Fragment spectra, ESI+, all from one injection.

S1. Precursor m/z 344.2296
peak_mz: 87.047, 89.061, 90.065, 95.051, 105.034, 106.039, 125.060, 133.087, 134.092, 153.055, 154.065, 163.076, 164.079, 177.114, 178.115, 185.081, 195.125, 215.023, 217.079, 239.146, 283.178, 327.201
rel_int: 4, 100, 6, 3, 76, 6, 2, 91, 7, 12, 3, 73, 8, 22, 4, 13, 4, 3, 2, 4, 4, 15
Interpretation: Best structure, with high confidence: heptaethylene glycol, OCCOCCOCCOCCOCCOCCOCCO (C14H30O8, [M+NH4]+). Retention 2.6 min.
Possible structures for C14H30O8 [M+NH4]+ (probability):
94% heptaethylene glycol, OCCOCCOCCOCCOCCOCCOCCO
6% something else

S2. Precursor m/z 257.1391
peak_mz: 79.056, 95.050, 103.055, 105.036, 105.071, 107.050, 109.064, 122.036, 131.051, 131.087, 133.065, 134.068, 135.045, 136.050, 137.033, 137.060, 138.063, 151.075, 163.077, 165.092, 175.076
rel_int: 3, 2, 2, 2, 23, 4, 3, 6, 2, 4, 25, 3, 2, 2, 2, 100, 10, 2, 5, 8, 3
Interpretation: Fragment formulas: 165.092 C10H13O2+, 137.060 C8H9O2+, 133.065 C9H9O+, 105.071 C8H9+. Ion C13H21O5+, likely [M+H]+ of C13H20O5; structure open. Retention 2.6 min.
Possible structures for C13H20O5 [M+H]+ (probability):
50% 2-[4-(3-Hydroxypropyl)-2-methoxyphenoxy]-1,3-propanediol, COc1cc(CCCO)ccc1OC(CO)CO
50% something else

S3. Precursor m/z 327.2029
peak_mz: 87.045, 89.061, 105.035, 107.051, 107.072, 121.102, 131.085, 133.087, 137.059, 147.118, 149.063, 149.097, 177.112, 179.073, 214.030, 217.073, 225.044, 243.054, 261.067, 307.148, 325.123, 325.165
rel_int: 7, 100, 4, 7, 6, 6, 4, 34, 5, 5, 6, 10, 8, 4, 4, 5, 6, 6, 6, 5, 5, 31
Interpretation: Best structure, with high confidence: heptaethylene glycol, OCCOCCOCCOCCOCCOCCOCCO (C14H30O8, [M+H]+). Retention 2.6 min.
Possible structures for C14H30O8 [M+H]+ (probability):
93% heptaethylene glycol, OCCOCCOCCOCCOCCOCCOCCO
7% something else

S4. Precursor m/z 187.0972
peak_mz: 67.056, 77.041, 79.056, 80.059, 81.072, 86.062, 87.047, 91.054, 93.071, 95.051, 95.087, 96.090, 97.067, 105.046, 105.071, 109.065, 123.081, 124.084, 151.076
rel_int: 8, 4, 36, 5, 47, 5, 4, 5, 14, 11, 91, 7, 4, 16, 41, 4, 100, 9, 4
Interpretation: Peaks explained: 123.081 C8H11O+, 95.087 C7H11+. Ion C9H15O4+, likely [M+H]+ of C9H14O4; structure open. Retention 2.6 min.

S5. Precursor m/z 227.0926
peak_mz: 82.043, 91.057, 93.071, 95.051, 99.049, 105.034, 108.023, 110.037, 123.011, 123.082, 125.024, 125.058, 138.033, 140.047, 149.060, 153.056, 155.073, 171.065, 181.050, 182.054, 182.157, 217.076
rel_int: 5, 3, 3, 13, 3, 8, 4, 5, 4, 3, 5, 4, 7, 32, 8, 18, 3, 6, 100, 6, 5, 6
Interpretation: Ion C11H15O5+, likely [M+H]+ of C11H14O5; structure open. Class: Organooxygen compounds. Retention 2.7 min.
Possible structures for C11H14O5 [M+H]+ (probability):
49% COc1cc(C(=O)CCO)cc(OC)c1O
4% 3-hydroxy-1-(3-hydroxy-4,5-dimethoxyphenyl)propan-1-one, COc1cc(C(=O)CCO)cc(O)c1OC
47% something else

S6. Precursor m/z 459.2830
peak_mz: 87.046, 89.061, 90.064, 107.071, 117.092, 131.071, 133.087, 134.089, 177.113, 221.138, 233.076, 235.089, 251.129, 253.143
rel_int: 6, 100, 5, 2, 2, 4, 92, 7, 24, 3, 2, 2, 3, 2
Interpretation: Ion formula C20H43O11+; adduct and structure open. Class: Organooxygen compounds. Retention 3.1 min.

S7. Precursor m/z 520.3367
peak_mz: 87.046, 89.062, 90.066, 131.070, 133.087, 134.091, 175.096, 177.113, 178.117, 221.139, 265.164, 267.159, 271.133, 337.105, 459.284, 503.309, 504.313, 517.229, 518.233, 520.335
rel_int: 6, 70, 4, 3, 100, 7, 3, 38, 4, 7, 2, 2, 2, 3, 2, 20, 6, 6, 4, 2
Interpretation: C22H46O12, seen as [M+NH4]+. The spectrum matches undecaethylene glycol, C(COCCOCCOCCO)OCCOCCOCCOCCOCCOCCOCCO (MSI level 2). Retention 3.2 min.

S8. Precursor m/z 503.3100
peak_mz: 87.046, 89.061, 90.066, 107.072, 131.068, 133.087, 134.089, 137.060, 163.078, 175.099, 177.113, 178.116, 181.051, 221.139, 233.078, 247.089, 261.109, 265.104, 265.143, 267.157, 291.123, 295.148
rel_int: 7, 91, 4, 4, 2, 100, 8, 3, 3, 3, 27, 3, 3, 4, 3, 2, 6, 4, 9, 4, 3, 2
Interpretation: Neutral formula C22H46O12 ([M+H]+); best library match undecaethylene glycol, SMILES OCCOCCOCCOCCOCCOCCOCCOCCOCCOCCOCCO. May be an in-source fragment of S7. Retention 3.2 min.

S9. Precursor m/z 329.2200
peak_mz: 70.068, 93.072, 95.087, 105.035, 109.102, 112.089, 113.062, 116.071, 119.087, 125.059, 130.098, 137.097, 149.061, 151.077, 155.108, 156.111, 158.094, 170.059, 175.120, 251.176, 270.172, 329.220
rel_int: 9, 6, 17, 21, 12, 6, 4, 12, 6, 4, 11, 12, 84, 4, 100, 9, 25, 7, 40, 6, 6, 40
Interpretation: Assigned ions: 175.120 C6H15N4O2+, 158.094 C6H12N3O2+, 155.108 C9H15O2+, 149.061 C9H9O2+. Best ion formula, uncertain: C15H29N4O4+. Retention 3.3 min.
Possible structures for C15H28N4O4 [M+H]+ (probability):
15% CCCCCC(=O)CCC(=O)NC(CCCNC(=N)N)C(=O)O (in silico)
85% something else

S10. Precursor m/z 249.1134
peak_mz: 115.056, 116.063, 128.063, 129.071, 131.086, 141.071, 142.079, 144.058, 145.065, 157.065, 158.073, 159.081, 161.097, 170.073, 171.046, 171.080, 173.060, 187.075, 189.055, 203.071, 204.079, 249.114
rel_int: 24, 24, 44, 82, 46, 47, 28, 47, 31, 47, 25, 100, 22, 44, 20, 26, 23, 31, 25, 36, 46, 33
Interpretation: Ion formula C14H17O4+; adduct and structure open. Retention 3.3 min.

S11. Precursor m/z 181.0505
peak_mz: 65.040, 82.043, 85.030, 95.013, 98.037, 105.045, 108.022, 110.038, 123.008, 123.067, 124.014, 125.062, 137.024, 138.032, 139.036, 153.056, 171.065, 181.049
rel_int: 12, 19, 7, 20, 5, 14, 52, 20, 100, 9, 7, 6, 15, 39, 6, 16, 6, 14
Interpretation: Fragments: 153.056 C8H9O3+, 137.024 C7H5O3+, 95.013 C5H3O2+, 65.040 C5H5+. Ion formula C9H9O4+; adduct and structure open. Class: Benzene and substituted derivatives. Retention 3.3 min.

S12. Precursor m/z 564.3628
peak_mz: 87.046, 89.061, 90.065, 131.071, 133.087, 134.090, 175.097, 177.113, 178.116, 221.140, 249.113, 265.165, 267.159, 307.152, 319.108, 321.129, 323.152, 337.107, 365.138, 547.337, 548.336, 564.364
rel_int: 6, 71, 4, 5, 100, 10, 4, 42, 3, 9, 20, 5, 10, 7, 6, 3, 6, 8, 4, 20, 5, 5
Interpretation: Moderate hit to dodecaethylene glycol, C(COCCOCCOCCOCCO)OCCOCCOCCOCCOCCOCCOCCO; C24H50O13 as [M+NH4]+. The formula is firmer than the structure. Class: Organooxygen compounds. Retention 3.3 min.

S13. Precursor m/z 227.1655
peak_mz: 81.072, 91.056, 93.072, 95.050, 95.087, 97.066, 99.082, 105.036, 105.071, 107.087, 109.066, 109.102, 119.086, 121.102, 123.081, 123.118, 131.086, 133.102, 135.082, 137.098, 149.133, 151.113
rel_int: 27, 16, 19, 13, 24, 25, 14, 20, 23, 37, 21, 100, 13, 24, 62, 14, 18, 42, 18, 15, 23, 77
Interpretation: Ion C13H23O3+, likely [M+H]+ of C13H22O3; structure open. Retention 3.4 min.

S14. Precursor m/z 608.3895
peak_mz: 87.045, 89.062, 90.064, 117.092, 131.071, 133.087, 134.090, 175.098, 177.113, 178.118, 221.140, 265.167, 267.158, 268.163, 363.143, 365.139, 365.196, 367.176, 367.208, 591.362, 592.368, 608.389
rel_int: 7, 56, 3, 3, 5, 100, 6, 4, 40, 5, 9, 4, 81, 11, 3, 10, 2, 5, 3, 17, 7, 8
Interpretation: [M+NH4]+ of C26H54O14. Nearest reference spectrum HO-PEG13-OH, C(CO)OCCOCCOCCOCCOCCOCCOCCOCCOCCOCCOCCOCCO; the fit is partial, so an isomer is as likely. Retention 3.4 min.

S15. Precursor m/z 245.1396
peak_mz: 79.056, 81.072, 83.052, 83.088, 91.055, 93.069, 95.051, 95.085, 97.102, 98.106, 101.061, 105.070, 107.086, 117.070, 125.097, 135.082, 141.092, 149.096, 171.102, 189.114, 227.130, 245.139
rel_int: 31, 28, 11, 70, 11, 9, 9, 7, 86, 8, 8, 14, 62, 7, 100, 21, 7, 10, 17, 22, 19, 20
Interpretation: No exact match. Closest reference: Azelaic acid, O=C(O)CCCCCCCC(=O)O ([M+H]+ 189.1121), shifted by +56.0262 (+C3H4O). (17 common, 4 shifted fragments) So [M+H]+ of C12H20O5. The formula is firmer than the structure. Retention 3.4 min.

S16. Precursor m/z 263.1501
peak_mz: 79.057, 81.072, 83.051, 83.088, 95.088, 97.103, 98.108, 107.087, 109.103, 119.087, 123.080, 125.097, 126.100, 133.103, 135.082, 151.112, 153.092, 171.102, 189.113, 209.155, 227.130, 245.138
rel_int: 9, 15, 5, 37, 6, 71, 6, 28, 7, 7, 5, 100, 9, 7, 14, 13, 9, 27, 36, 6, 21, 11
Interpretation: Level 3: C12H22O6 | [M+H]+ | MG 9:1;O2 or isomer. The places of the oxygens and of any double bond are not determined. Retention 3.4 min.

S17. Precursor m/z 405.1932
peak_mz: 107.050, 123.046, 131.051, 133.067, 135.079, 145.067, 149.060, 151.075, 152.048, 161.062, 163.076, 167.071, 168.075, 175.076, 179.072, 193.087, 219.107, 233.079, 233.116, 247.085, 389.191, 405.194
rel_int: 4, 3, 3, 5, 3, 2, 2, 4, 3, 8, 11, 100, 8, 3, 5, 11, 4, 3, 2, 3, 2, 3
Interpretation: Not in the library, but it fragments like Hexahydrocurcumin (COc1cc(CCC(=O)CC(O)CCc2ccc(O)c(OC)c2)ccc1O) offset by +30.0106 = +CH2O. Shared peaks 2, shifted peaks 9. That gives C22H28O7 ([M+H]+). Treat the relationship as a lead only. Retention 3.5 min.

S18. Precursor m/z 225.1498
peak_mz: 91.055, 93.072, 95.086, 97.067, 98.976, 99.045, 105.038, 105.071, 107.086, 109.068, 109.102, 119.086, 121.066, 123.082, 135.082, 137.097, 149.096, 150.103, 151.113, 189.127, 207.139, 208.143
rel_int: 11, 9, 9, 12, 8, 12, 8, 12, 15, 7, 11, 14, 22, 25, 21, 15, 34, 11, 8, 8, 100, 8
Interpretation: Ion C13H21O3+, likely [M+H]+ of C13H20O3; structure open. Retention 3.6 min.

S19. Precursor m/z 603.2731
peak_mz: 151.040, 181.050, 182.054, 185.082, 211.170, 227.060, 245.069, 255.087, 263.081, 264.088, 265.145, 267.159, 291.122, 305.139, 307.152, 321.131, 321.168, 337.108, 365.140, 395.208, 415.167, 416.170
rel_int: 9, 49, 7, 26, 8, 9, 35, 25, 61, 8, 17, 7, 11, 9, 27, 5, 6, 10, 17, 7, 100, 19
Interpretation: Not annotated. Retention 3.6 min.

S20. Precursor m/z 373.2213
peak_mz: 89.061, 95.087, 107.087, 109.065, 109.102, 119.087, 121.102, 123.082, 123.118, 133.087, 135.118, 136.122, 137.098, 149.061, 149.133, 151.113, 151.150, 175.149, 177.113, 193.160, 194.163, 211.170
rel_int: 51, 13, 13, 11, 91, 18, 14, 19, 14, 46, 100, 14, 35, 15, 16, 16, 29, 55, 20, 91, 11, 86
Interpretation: Fragment formulas: 193.160 C13H21O+, 135.118 C10H15+. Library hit: CC1=C(CCC(C)OC2OC(CO)C(O)C(O)C2O)C(C)(C)CC(=O)C1; C19H32O7; [M+H]+. Stereochemistry is not determined. Retention 3.6 min.

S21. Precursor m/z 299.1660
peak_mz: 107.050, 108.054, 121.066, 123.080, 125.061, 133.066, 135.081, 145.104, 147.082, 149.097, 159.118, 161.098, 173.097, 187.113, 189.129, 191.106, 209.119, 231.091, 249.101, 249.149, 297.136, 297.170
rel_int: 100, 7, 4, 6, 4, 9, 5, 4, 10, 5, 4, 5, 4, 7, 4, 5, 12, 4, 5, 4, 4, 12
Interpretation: Fragment formulas: 209.119 C12H17O3+, 187.113 C13H15O+, 147.082 C10H11O+, 133.066 C9H9O+, 123.080 C8H11O+, 107.050 C7H7O+. Ion formula C19H23O3+; adduct and structure open. Retention 3.6 min.

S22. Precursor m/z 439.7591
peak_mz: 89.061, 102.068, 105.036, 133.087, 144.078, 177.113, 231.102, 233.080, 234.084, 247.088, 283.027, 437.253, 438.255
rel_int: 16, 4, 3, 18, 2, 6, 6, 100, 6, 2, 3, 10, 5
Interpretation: Not annotated. Retention 3.8 min.

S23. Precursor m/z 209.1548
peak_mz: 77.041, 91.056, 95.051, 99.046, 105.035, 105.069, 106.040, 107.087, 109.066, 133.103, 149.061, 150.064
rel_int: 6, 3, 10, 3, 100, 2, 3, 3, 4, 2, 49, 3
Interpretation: Ion formula C13H21O2+; adduct and structure open. Retention 4.0 min.

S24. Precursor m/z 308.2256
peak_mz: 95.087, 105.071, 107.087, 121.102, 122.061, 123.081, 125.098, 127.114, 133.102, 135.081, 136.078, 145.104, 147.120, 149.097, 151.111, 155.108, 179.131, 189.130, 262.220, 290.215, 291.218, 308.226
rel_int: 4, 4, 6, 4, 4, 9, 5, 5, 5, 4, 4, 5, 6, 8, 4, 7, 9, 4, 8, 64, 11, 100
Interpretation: Assigned ions: 290.215 C18H28NO2+, 262.220 C17H28NO+, 149.097 C10H13O+, 123.081 C8H11O+. Ion C18H30NO3+, likely [M+H]+ of C18H29NO3; structure open. Retention 4.3 min.

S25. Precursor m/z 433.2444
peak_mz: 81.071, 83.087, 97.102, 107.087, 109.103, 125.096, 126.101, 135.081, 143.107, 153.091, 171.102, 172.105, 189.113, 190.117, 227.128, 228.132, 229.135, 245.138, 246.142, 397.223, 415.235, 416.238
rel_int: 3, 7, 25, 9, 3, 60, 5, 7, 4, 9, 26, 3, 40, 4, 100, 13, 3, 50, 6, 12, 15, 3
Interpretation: Best ion formula, uncertain: C21H37O9+. Retention 4.9 min.

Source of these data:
Organism: Homo sapiens
MS platform: maXis
Preparation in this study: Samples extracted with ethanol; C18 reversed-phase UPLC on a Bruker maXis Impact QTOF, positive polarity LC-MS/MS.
Sample: clinical group: healthy late preterm infant; material: oral cavity swab; method: C18 RP-UPLC maXis Impact positive mode
